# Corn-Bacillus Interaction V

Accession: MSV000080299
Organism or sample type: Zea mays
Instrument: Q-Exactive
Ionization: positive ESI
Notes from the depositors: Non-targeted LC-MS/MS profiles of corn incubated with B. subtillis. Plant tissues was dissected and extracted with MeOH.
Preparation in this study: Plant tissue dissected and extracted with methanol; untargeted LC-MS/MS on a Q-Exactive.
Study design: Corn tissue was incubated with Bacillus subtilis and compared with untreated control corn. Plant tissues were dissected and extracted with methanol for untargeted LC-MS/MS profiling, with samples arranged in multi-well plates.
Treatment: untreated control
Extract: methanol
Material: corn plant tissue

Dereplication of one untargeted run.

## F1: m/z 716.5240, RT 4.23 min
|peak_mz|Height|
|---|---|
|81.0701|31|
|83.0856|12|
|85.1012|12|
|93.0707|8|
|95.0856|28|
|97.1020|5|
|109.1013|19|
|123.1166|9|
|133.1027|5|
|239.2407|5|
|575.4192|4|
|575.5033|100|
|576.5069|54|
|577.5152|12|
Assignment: Peaks explained: 575.5033 C37H67O4+, 109.1013 C8H13+, 95.0856 C7H11+, 85.1012 C6H13+, 83.0856 C6H11+, 81.0701 C6H9+. Fragments are those of a phosphatidylethanolamine. Mass fits PE 34:2, C39H74NO8P, as [M+H]+. Only the total of carbons and double bonds is known.

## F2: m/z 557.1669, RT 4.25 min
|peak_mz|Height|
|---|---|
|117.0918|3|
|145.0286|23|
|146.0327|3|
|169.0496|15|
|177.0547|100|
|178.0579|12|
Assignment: Composition C28H29O12+; not identified further. Class: Cinnamic acids and derivatives. Estimated probability 0.91.

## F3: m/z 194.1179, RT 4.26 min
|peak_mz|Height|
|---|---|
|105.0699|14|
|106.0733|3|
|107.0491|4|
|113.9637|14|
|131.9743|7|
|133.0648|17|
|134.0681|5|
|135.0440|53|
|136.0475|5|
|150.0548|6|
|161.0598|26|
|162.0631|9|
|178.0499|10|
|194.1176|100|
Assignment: Peaks explained: 135.0440 C8H7O2+, 133.0648 C9H9O+. Composition C11H16NO2+; not identified further. Estimated probability 0.99.
Structure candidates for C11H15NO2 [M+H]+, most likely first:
  3,4-Methylenedioxy-N-methylamphetamine (MDMA), CNC(C)Cc1ccc2c(c1)OCO2: 0.26
  1,3-Benzodioxolylbutanamine, CCC(N)Cc1ccc2c(c1)OCO2: 0.05
  CNC(C)Cc1cccc(C(=O)O)c1 (in silico): 0.03
  none of these: 0.66

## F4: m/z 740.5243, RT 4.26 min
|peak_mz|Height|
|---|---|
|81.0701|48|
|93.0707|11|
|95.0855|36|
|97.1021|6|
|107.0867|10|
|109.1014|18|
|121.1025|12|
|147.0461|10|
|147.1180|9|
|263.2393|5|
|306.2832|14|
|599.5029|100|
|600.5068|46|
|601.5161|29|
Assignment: Fragments: 601.5161 C39H69O4+, 599.5029 C39H67O4+, 95.0855 C7H11+, 81.0701 C6H9+. Level 3: PE 36:4 | C41H74NO8P | [M+H]+.

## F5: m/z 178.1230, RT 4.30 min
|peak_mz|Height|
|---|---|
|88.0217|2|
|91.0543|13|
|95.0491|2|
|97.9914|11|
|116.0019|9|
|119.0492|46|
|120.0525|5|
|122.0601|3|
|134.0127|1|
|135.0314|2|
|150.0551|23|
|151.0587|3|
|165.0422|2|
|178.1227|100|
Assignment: Assigned ions: 122.0601 C7H8NO+, 119.0492 C8H7O+, 91.0543 C7H7+. Composition C11H16NO+; not identified further. Estimated probability 0.96.

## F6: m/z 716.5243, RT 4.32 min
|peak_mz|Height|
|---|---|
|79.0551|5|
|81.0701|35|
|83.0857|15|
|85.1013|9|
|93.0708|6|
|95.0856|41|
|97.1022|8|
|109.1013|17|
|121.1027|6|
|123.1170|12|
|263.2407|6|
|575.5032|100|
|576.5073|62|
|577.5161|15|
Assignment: [M+H]+ of PE 34:2, C39H74NO8P (rule-based lipid annotation).

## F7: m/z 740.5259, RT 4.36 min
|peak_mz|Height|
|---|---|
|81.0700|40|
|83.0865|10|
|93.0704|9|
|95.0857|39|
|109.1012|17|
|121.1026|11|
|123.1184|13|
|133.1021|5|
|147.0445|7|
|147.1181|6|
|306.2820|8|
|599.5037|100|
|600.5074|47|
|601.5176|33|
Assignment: Lipid: PE 36:4 (C41H74NO8P, [M+H]+).

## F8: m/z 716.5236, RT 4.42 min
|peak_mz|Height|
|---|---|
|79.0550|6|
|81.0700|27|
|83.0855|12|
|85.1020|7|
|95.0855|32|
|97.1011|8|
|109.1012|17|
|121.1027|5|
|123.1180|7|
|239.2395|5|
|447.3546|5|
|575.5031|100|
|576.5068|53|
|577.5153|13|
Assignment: Fragment formulas: 575.5031 C37H67O4+, 109.1012 C8H13+, 95.0855 C7H11+, 81.0700 C6H9+. [M+H]+ of PE 34:2, C39H74NO8P (rule-based lipid annotation).

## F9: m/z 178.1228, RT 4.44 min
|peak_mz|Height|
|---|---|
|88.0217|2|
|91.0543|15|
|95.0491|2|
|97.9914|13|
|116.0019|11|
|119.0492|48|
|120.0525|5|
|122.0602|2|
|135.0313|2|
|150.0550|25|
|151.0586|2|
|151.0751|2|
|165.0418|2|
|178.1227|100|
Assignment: Main product ions: 122.0602 C7H8NO+, 119.0492 C8H7O+, 91.0543 C7H7+. Composition C11H16NO+; not identified further. Estimated probability 0.96.

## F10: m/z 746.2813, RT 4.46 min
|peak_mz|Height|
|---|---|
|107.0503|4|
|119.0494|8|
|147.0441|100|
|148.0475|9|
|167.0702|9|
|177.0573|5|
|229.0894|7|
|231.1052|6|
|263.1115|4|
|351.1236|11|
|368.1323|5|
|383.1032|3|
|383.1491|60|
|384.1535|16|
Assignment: Assigned ions: 383.1491 C22H23O6+, 147.0441 C9H7O2+. Likely formula C40H40O13 ([M+NH4]+, ion C40H44NO13+). Estimated probability 0.98.
Structure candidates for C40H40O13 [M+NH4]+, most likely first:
  COc1cc(C2OC(c3cc(OC)c(O)c(OC)c3)C(COC(=O)C=Cc3ccc(O)cc3)C2COC(=O)C=Cc2ccc(O)cc2)cc(OC)c1O: 0.30
  COc1cc(C2OC(c3cc(OC)c(O)c(OC)c3)C(COC(=O)C=Cc3ccc(O)cc3)C2COC(=O)C=Cc2ccc(O)cc2)cc(CO)c1O: 0.07
  none of these: 0.63

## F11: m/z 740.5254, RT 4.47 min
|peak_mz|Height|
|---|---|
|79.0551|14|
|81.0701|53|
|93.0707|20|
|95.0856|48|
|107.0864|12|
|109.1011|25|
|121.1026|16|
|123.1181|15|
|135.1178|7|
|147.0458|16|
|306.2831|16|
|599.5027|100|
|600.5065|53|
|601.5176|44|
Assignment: Assigned ions: 599.5027 C39H67O4+, 95.0856 C7H11+, 81.0701 C6H9+. Level 3: PE 36:4 | C41H74NO8P | [M+H]+.

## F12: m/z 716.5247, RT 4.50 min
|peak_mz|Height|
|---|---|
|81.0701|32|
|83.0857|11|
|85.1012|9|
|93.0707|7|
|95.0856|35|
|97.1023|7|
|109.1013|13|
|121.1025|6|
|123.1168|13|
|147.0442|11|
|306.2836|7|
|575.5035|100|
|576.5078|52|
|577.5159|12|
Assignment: Assigned ions: 575.5035 C37H67O4+, 109.1013 C8H13+, 95.0856 C7H11+, 81.0701 C6H9+. Level 3: PE 34:2 | C39H74NO8P | [M+H]+.

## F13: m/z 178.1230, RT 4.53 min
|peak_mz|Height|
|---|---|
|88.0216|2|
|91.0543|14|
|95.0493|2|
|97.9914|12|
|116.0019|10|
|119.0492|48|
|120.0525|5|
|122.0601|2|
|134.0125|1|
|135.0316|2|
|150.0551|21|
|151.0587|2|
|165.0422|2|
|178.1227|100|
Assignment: Main product ions: 119.0492 C8H7O+, 91.0543 C7H7+. Composition C11H16NO+; not identified further. Estimated probability 0.96.

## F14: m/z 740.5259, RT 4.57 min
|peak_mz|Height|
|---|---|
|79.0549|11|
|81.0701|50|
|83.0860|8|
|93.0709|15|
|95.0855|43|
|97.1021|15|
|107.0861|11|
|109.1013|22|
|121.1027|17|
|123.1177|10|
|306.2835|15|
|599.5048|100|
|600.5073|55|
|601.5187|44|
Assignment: Peaks explained: 601.5187 C39H69O4+, 599.5048 C39H67O4+, 95.0855 C7H11+, 81.0701 C6H9+. PE 36:4, C41H74NO8P, [M+H]+; phosphatidylethanolamine by its class-specific fragments.

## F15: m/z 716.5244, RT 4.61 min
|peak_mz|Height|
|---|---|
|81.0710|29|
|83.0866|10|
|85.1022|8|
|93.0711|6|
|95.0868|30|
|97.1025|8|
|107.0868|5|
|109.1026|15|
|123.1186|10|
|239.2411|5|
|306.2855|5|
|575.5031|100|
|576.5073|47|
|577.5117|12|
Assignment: PE 34:2, C39H74NO8P, [M+H]+; phosphatidylethanolamine by its class-specific fragments.

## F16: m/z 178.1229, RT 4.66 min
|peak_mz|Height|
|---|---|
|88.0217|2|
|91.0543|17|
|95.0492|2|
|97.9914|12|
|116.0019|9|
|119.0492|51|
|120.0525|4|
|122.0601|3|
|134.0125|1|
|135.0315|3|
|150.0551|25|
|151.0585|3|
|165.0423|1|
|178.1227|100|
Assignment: Main product ions: 119.0492 C8H7O+, 91.0543 C7H7+. Composition C11H16NO+; not identified further. Estimated probability 0.96.

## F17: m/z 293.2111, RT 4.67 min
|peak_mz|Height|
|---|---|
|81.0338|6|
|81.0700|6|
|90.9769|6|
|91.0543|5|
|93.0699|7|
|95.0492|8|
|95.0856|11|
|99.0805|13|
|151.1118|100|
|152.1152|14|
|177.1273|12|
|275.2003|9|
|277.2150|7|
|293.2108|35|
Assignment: Fragments: 177.1273 C12H17O+, 151.1118 C10H15O+, 99.0805 C6H11O+. Composition C18H29O3+; not identified further. Estimated probability 1.00.

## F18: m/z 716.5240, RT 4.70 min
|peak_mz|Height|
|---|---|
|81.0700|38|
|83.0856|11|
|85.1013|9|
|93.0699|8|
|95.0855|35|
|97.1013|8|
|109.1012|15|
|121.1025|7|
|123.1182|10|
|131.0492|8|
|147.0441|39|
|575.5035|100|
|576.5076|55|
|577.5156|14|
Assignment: Fragment formulas: 575.5035 C37H67O4+, 147.0441 C9H7O2+. [M+H]+ of PE 34:2, C39H74NO8P (rule-based lipid annotation).

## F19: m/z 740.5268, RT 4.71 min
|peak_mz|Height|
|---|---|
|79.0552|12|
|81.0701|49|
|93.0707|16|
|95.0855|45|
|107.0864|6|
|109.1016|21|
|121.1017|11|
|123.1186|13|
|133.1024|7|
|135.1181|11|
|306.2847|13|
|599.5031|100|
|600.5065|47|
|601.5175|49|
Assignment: Peaks explained: 601.5175 C39H69O4+, 599.5031 C39H67O4+, 95.0855 C7H11+, 81.0701 C6H9+. Level 3: PE 36:4 | C41H74NO8P | [M+H]+.

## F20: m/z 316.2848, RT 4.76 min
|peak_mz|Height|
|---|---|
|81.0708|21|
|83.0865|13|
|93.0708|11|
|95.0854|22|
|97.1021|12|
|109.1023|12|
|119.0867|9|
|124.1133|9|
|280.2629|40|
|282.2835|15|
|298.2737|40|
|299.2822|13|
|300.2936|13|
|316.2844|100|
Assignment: Assigned ions: 298.2737 C18H36NO2+, 280.2629 C18H34NO+, 95.0854 C7H11+. Likely formula C18H37NO3 ([M+H]+, ion C18H38NO3+). Estimated probability 0.81.

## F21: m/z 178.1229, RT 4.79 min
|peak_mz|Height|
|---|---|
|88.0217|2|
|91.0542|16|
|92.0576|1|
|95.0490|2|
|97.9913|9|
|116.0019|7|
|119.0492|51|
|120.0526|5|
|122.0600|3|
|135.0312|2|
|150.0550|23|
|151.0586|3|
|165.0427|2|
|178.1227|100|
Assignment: Fragment formulas: 122.0600 C7H8NO+, 119.0492 C8H7O+, 91.0542 C7H7+. Composition C11H16NO+; not identified further. Estimated probability 0.96.

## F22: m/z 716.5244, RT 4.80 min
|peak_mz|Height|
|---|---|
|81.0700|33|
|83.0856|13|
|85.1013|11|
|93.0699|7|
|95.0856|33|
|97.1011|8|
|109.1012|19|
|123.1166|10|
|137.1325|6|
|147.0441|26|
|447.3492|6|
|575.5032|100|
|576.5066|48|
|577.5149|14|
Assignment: Fragment formulas: 575.5032 C37H67O4+, 147.0441 C9H7O2+, 109.1012 C8H13+, 95.0856 C7H11+, 83.0856 C6H11+, 81.0700 C6H9+. Level 3: PE 34:2 | C39H74NO8P | [M+H]+.

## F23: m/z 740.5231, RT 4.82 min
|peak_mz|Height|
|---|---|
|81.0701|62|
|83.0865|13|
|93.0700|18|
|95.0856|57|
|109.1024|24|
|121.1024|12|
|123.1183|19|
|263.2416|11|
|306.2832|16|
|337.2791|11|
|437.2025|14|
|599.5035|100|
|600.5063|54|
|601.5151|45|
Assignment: Lipid: PE 36:4 (C41H74NO8P, [M+H]+).

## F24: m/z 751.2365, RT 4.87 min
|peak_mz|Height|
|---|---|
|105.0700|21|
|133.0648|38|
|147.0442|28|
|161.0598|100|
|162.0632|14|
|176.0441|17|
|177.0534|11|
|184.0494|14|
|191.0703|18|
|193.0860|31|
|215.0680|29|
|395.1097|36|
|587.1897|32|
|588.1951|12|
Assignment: Assigned ions: 395.1097 C20H20NaO7+, 215.0680 C11H12NaO3+, 193.0860 C11H13O3+, 161.0598 C10H9O2+, 147.0442 C9H7O2+, 133.0648 C9H9O+. Likely formula C40H40O13 ([M+Na]+, ion C40H40NaO13+). Estimated probability 0.94.

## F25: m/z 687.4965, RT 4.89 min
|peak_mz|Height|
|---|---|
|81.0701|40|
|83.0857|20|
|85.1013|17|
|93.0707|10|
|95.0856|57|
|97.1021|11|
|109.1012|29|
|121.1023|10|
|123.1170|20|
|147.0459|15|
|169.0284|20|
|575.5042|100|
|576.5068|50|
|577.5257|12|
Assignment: Main product ions: 575.5042 C37H67O4+, 109.1012 C8H13+, 95.0856 C7H11+, 81.0701 C6H9+. Likely formula C38H71O8P ([M+H]+, ion C38H72O8P+). Class: Glycerophospholipids. Estimated probability 0.97.
Structure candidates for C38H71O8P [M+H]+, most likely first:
  CCCCCC=CCC=CCCCCCCCC(=O)OC(COC(=O)CCCCCCCCCCCCCCC)COP(=O)(O)OC: 0.30
  CCCCCC=CCC=CCCCCCCCC(=O)OCC(COP(=O)(O)OC)OC(=O)CCCCCCCCCCCCCCC (in silico): 0.05
  none of these: 0.65

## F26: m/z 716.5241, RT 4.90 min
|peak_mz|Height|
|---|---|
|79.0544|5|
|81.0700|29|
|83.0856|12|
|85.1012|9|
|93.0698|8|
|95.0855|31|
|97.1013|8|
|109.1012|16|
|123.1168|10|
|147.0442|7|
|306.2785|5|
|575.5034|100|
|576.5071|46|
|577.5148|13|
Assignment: Fragment formulas: 575.5034 C37H67O4+, 95.0855 C7H11+, 81.0700 C6H9+. [M+H]+ of PE 34:2, C39H74NO8P (rule-based lipid annotation).

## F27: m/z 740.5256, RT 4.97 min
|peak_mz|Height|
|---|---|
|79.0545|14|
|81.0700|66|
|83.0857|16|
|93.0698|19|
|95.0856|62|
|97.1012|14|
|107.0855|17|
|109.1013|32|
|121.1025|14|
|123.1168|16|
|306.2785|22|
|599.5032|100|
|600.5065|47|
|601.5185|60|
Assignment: Main product ions: 601.5185 C39H69O4+, 599.5032 C39H67O4+, 306.2785 C20H36NO+, 109.1013 C8H13+, 95.0856 C7H11+, 81.0700 C6H9+. Composition C41H75NO8P+; not identified further. Class: Glycerophospholipids. Estimated probability 0.97.

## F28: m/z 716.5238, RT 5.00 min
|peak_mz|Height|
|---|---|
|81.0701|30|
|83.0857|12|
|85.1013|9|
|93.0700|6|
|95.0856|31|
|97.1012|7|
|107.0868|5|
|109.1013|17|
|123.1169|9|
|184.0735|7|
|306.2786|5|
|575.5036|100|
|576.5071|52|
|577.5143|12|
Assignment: Main product ions: 575.5036 C37H67O4+, 109.1013 C8H13+, 95.0856 C7H11+, 81.0701 C6H9+. Composition C39H75NO8P+; not identified further. Estimated probability 1.00.

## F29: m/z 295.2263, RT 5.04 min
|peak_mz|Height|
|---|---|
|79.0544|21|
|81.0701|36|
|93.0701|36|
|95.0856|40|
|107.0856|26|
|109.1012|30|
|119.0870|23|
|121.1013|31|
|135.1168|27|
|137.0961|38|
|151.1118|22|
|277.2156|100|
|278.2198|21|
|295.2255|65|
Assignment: Assigned ions: 277.2156 C18H29O2+, 137.0961 C9H13O+, 121.1013 C9H13+, 95.0856 C7H11+, 93.0701 C7H9+, 81.0701 C6H9+. Likely formula C18H30O3 ([M+H]+, ion C18H31O3+). Estimated probability 0.87.

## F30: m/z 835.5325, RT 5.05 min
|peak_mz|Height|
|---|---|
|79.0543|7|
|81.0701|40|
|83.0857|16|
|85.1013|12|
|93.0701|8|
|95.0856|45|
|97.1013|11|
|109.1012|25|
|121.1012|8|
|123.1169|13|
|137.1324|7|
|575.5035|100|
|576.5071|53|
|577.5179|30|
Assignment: Assigned ions: 575.5035 C37H67O4+, 95.0856 C7H11+. Likely formula C43H79O13P ([M+H]+, ion C43H80O13P+). Estimated probability 0.96.

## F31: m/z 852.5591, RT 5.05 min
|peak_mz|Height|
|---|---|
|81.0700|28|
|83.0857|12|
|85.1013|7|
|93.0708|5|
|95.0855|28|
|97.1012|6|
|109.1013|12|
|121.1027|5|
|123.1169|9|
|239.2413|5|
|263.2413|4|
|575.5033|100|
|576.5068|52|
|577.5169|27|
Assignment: Level 3: PI 34:2 | C43H79O13P | [M+NH4]+.

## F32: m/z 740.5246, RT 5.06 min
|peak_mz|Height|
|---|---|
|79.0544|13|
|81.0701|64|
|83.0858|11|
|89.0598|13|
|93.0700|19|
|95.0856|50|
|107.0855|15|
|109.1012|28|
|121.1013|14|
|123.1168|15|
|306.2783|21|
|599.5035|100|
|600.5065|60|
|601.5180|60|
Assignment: Fragment formulas: 599.5035 C39H67O4+, 81.0701 C6H9+. phosphatidylethanolamine; PE 36:4; C41H74NO8P; [M+H]+.

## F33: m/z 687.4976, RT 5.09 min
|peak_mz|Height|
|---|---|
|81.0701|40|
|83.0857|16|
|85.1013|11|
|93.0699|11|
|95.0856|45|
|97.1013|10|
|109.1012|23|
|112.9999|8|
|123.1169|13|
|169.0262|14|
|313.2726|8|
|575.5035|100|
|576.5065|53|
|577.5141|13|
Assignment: Fragments: 575.5035 C37H67O4+, 95.0856 C7H11+. Likely formula C38H71O8P ([M+H]+, ion C38H72O8P+). Estimated probability 0.97.
Structure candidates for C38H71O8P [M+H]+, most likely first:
  CCCCCC=CCC=CCCCCCCCC(=O)OC(COC(=O)CCCCCCCCCCCCCCC)COP(=O)(O)OC: 0.30
  CCCCCC=CCC=CCCCCCCCC(=O)OCC(COP(=O)(O)OC)OC(=O)CCCCCCCCCCCCCCC (in silico): 0.05
  none of these: 0.65
